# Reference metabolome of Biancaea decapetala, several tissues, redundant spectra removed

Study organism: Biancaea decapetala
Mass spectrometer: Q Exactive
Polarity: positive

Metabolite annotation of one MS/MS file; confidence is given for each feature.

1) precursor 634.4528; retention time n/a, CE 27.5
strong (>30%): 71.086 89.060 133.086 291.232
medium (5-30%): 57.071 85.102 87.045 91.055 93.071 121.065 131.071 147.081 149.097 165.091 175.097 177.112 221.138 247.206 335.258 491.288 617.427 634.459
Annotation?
Neutral formula C33H60O10 ([M+NH4]+); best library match Nonoxynol-9, SMILES CCCCCCCCCc1ccc(OCCOCCOCCOCCOCCOCCOCCOCCOCCO)cc1. A positional isomer or stereoisomer could give the same spectrum. Belongs to Phenol ethers.
Assigned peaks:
- m/z 634.459 C33H64NO10+ precursor
- m/z 617.427 C33H61O10+ (loss of NH3)
- m/z 491.288 C24H43O10+ (piece *c1ccc(OCCOCCOCCOCCOCCOCCOCCOCCOCCO)cc1)
- m/z 335.258 C21H35O3+ (piece *CCOCCOCCOc1ccc(CCCCCCCCC)cc1)
- m/z 291.232 C19H31O2+ (piece *CCOCCOc1ccc(CCCCCCCCC)cc1)
- m/z 247.206 C17H27O+ (piece *CCOc1ccc(CCCCCCCCC)cc1)
- m/z 221.138 C10H21O5+ (piece *CCOCCOCCOCCOCCO)
- m/z 177.112 C8H17O4+ (piece *CCOCCOCCOCCO)
- m/z 175.097 C8H15O4+
- m/z 165.091 C10H13O2+
- m/z 149.097 C10H13O+
- m/z 147.081 C10H11O+
- m/z 133.086 C6H13O3+ (piece *CCOCCOCCO)
- m/z 131.071 C6H11O3+
- m/z 121.065 C8H9O+
- m/z 93.071 C7H9+
- m/z 91.055 C7H7+ benzyl/tropylium
- m/z 89.060 C4H9O2+ (piece *CCOCCO)
- m/z 87.045 C4H7O2+
- m/z 85.102 C6H13+ (piece *CCCCCC)
- m/z 71.086 C5H11+ (piece *CCCCC)
- m/z 57.071 C4H9+ (piece *CCCC)

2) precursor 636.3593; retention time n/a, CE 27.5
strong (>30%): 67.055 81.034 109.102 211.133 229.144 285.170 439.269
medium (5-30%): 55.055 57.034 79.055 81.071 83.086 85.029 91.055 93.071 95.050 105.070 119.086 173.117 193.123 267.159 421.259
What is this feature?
Likely formula C30H50O13 ([M+NH4]+, ion C30H54NO13+).
Assigned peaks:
- m/z 439.269 C24H39O7+
- m/z 285.170 C15H25O5+
- m/z 267.159 C15H23O4+
- m/z 229.144 C12H21O4+
- m/z 211.133 C12H19O3+
- m/z 193.123 C12H17O2+
- m/z 173.117 C9H17O3+
- m/z 119.086 C9H11+
- m/z 109.102 C8H13+
- m/z 105.070 C8H9+
- m/z 95.050 C6H7O+
- m/z 93.071 C7H9+
- m/z 91.055 C7H7+
- m/z 85.029 C4H5O2+
- m/z 83.086 C6H11+
- m/z 81.071 C6H9+
- m/z 81.034 C5H5O+
- m/z 79.055 C6H7+
- m/z 67.055 C5H7+
- m/z 57.034 C3H5O+
- m/z 55.055 C4H7+

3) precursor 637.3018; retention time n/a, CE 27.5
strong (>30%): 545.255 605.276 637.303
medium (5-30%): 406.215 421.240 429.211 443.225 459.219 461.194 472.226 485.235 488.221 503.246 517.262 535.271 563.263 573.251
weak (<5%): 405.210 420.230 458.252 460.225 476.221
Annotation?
Likely formula C37H40N4O6 ([M+H]+, ion C37H41N4O6+). Likely class: Tetrapyrroles and derivatives.
Candidates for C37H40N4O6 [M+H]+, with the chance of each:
- C=Cc1c(C)c2cc3[nH]c(cc4nc(c(CC(=O)OC)c5nc(cc1[nH]2)C(C)=C5C(=O)OC)C(CCC(=O)OC)C4C)c(C)c3C=C: 0.23
- not listed: 0.77
Assigned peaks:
- m/z 637.303 C37H41N4O6+ precursor
- m/z 605.276 C36H37N4O5+ (loss of CH4O)
- m/z 573.251 C35H33N4O4+ (loss of C2H8O2)
- m/z 545.255 C34H33N4O3+ (loss of C3H8O3)
- m/z 535.271 C33H35N4O3+
- m/z 517.262 C33H33N4O2+
- m/z 503.246 C32H31N4O2+
- m/z 485.235 C32H29N4O+
- m/z 461.194 C26H27N3O5+•
- m/z 459.219 C30H27N4O+
- m/z 429.211 C31H27NO+•
- m/z 421.240 C28H29N4+
- m/z 420.230 C25H30N3O3+

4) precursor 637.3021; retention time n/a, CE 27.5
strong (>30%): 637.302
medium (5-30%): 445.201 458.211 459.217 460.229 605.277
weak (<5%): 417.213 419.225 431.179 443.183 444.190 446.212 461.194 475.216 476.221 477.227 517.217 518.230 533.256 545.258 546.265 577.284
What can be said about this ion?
Likely formula C37H40N4O6 ([M+H]+, ion C37H41N4O6+). Likely class: Tetrapyrroles and derivatives.
Candidates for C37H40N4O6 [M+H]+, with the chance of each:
- C=CC1=C(C)C2=CC3=NC(=C(CC(=O)OC)C4=NC(=CC5=NC(=CC1=N2)C(C)=C5CC)C(C)=C4C(=O)OC)C(CCC(=O)OC)C3C: 0.17
- C=Cc1c2[nH]c(c1C)C=C1NC(=C3c4[nH]c(c(C)c4C(=O)C3C(=O)OC)C=c3[nH]c(c(C=O)c3CC)=C2)C(CCC(=O)OCC)C1C: 0.09
- not listed: 0.74
Assigned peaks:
- m/z 637.302 C37H41N4O6+ precursor
- m/z 605.277 C36H37N4O5+ (loss of CH4O)
- m/z 546.265 C36H36NO4+ (loss of CH5N3O2)
- m/z 545.258 C36H35NO4+•
- m/z 533.256 C33H33N4O3+
- m/z 518.230 C29H32N3O6+
- m/z 477.227 C29H33O6+
- m/z 475.216 C35H27N2+
- m/z 460.229 C32H30NO2+
- m/z 459.217 C29H31O5+
- m/z 446.212 C31H28NO2+
- m/z 431.179 C34H23+
- m/z 417.213 C21H29N4O5+

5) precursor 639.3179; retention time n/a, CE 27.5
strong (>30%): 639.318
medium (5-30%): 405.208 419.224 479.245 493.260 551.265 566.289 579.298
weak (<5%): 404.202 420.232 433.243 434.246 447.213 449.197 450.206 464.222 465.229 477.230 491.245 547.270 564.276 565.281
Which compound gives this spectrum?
Likely formula C37H42N4O6 ([M+H]+, ion C37H43N4O6+). Likely class: Tetrapyrroles and derivatives.
Candidates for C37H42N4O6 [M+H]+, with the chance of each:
- C=Cc1c(C)c2cc3nc(c(CC(=O)OC)c4nc(cc5[nH]c(cc1[nH]2)c(C)c5CC)C(C)=C4C(=O)OC)C(CCC(=O)OC)C3C: 0.19
- not listed: 0.81
Assigned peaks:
- m/z 639.318 C37H43N4O6+ precursor
- m/z 579.298 C35H39N4O4+ (loss of C2H4O2)
- m/z 566.289 C34H38N4O4+•
- m/z 565.281 C34H37N4O4+ (loss of C3H6O2)
- m/z 564.276 C36H38NO5+ (loss of CH5N3O)
- m/z 551.265 C33H35N4O4+ (loss of C4H8O2)
- m/z 547.270 C34H35N4O3+ (loss of C3H8O3)
- m/z 493.260 C31H33N4O2+
- m/z 477.230 C30H29N4O2+
- m/z 464.222 C31H30NO3+
- m/z 420.232 C30H30NO+
- m/z 419.224 C28H27N4+
- m/z 404.202 C29H26NO+

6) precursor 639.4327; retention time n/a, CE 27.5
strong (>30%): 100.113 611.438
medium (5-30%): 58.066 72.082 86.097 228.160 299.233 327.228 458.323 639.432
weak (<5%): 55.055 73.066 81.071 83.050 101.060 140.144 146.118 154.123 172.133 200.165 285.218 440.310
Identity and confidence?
Likely formula C33H58N4O8 ([M+H]+, ion C33H59N4O8+).
Candidates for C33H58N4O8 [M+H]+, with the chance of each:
- Sporidesmolide-I, CC(C)CC1N=C(O)C(C(C)C)N=C(O)C(C(C)C)OC(=O)C(CC(C)C)N(C)C(=O)C(C(C)C)N=C(O)C(C(C)C)OC1=O: 0.30
- CC(C)CC1NC(=O)C(C(C)C)NC(=O)CC(C)COC(=O)C(CC(C)C)N(C)C(=O)C(C(C)C)NC(=O)C(C(C)C)OC1=O: 0.15
- not listed: 0.55
Assigned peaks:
- m/z 639.432 C33H59N4O8+ precursor
- m/z 611.438 C32H59N4O7+ (loss of CO)
- m/z 458.323 C23H44N3O6+
- m/z 327.228 C17H31N2O4+
- m/z 299.233 C16H31N2O3+
- m/z 285.218 C15H29N2O3+
- m/z 228.160 C12H22NO3+
- m/z 100.113 C6H14N+
- m/z 86.097 C5H12N+
- m/z 72.082 C4H10N+
- m/z 58.066 C3H8N+

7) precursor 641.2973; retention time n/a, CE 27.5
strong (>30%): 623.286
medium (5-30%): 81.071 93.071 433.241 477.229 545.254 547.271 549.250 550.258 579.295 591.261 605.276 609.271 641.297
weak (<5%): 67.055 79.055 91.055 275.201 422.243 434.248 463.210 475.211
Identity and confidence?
Likely formula C36H40N4O7 ([M+H]+, ion C36H41N4O7+). Likely class: Tetrapyrroles and derivatives.
Assigned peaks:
- m/z 641.297 C36H41N4O7+ precursor
- m/z 623.286 C36H39N4O6+ (loss of H2O)
- m/z 609.271 C35H37N4O6+ (loss of CH4O)
- m/z 605.276 C36H37N4O5+ (loss of 2 H2O)
- m/z 591.261 C35H35N4O5+ (loss of CH6O2)
- m/z 549.250 C33H33N4O4+ (loss of C3H8O3)
- m/z 545.254 C33H37O7+ (loss of C3H4N4)
- m/z 434.248 C31H32NO+
- m/z 275.201 C18H27O2+
- m/z 93.071 C7H9+
- m/z 91.055 C7H7+
- m/z 81.071 C6H9+
- m/z 79.055 C6H7+
- m/z 67.055 C5H7+

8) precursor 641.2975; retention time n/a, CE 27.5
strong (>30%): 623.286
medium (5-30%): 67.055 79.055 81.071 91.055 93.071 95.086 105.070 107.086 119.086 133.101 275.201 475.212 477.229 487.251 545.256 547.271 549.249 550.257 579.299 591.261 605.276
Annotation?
Likely formula C36H40N4O7 ([M+H]+, ion C36H41N4O7+).
Assigned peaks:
- m/z 623.286 C36H39N4O6+ (loss of H2O)
- m/z 605.276 C36H37N4O5+ (loss of 2 H2O)
- m/z 591.261 C35H35N4O5+ (loss of CH6O2)
- m/z 579.299 C35H39N4O4+ (loss of CH2O3)
- m/z 550.257 C30H36N3O7+ (loss of C6H5N)
- m/z 549.249 C33H33N4O4+ (loss of C3H8O3)
- m/z 487.251 C32H31N4O+
- m/z 275.201 C18H27O2+
- m/z 133.101 C10H13+
- m/z 119.086 C9H11+
- m/z 107.086 C8H11+
- m/z 105.070 C8H9+
- m/z 95.086 C7H11+
- m/z 93.071 C7H9+
- m/z 91.055 C7H7+
- m/z 81.071 C6H9+
- m/z 79.055 C6H7+
- m/z 67.055 C5H7+

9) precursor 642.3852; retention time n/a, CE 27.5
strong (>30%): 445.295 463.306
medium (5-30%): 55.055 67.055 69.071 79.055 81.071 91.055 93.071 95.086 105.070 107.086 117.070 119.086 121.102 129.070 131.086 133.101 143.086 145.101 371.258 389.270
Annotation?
Likely formula C33H52O11 ([M+NH4]+, ion C33H56NO11+).
Assigned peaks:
- m/z 463.306 C27H43O6+
- m/z 445.295 C27H41O5+
- m/z 389.270 C24H37O4+
- m/z 371.258 C24H35O3+
- m/z 145.101 C11H13+
- m/z 143.086 C11H11+
- m/z 133.101 C10H13+
- m/z 131.086 C10H11+
- m/z 129.070 C10H9+
- m/z 121.102 C9H13+
- m/z 119.086 C9H11+
- m/z 117.070 C9H9+
- m/z 107.086 C8H11+
- m/z 105.070 C8H9+
- m/z 95.086 C7H11+
- m/z 93.071 C7H9+
- m/z 91.055 C7H7+
- m/z 81.071 C6H9+
- m/z 79.055 C6H7+
- m/z 69.071 C5H9+
- m/z 67.055 C5H7+
- m/z 55.055 C4H7+

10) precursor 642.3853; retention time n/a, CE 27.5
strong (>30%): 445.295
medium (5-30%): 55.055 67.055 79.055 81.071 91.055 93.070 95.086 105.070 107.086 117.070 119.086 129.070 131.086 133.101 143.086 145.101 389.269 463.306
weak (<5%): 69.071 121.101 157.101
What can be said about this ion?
Likely formula C33H52O11 ([M+NH4]+, ion C33H56NO11+).
Assigned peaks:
- m/z 463.306 C27H43O6+
- m/z 445.295 C27H41O5+
- m/z 389.269 C24H37O4+
- m/z 157.101 C12H13+
- m/z 145.101 C11H13+
- m/z 143.086 C11H11+
- m/z 133.101 C10H13+
- m/z 131.086 C10H11+
- m/z 129.070 C10H9+
- m/z 121.101 C9H13+
- m/z 119.086 C9H11+
- m/z 117.070 C9H9+
- m/z 107.086 C8H11+
- m/z 105.070 C8H9+
- m/z 95.086 C7H11+
- m/z 93.070 C7H9+
- m/z 91.055 C7H7+
- m/z 81.071 C6H9+
- m/z 79.055 C6H7+
- m/z 69.071 C5H9+
- m/z 67.055 C5H7+
- m/z 55.055 C4H7+

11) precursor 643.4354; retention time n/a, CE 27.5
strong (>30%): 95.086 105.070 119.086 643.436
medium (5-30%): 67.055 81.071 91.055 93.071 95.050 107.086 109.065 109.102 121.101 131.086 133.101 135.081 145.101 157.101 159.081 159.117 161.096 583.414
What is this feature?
C42H59O5+ fits the precursor and fragments; [M+H]+ of C42H58O5. Structure not assigned.
Assigned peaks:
- m/z 643.436 C42H59O5+ precursor
- m/z 583.414 C40H55O3+ (loss of C2H4O2)
- m/z 161.096 C11H13O+
- m/z 159.117 C12H15+
- m/z 159.081 C11H11O+
- m/z 157.101 C12H13+
- m/z 145.101 C11H13+
- m/z 135.081 C9H11O+
- m/z 133.101 C10H13+
- m/z 131.086 C10H11+
- m/z 121.101 C9H13+
- m/z 119.086 C9H11+
- m/z 109.102 C8H13+
- m/z 109.065 C7H9O+
- m/z 107.086 C8H11+
- m/z 105.070 C8H9+
- m/z 95.086 C7H11+
- m/z 95.050 C6H7O+
- m/z 93.071 C7H9+
- m/z 91.055 C7H7+
- m/z 81.071 C6H9+
- m/z 67.055 C5H7+

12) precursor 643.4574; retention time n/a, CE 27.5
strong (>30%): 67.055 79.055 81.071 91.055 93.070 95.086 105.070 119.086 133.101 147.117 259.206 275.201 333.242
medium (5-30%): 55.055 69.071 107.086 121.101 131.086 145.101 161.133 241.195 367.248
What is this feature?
The ion is C39H63O7+.
Assigned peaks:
- m/z 367.248 C21H35O5+
- m/z 333.242 C21H33O3+
- m/z 275.201 C18H27O2+
- m/z 259.206 C18H27O+
- m/z 241.195 C18H25+
- m/z 161.133 C12H17+
- m/z 147.117 C11H15+
- m/z 145.101 C11H13+
- m/z 133.101 C10H13+
- m/z 131.086 C10H11+
- m/z 121.101 C9H13+
- m/z 119.086 C9H11+
- m/z 107.086 C8H11+
- m/z 105.070 C8H9+
- m/z 95.086 C7H11+
- m/z 93.070 C7H9+
- m/z 91.055 C7H7+
- m/z 81.071 C6H9+
- m/z 79.055 C6H7+
- m/z 69.071 C5H9+
- m/z 67.055 C5H7+
- m/z 55.055 C4H7+
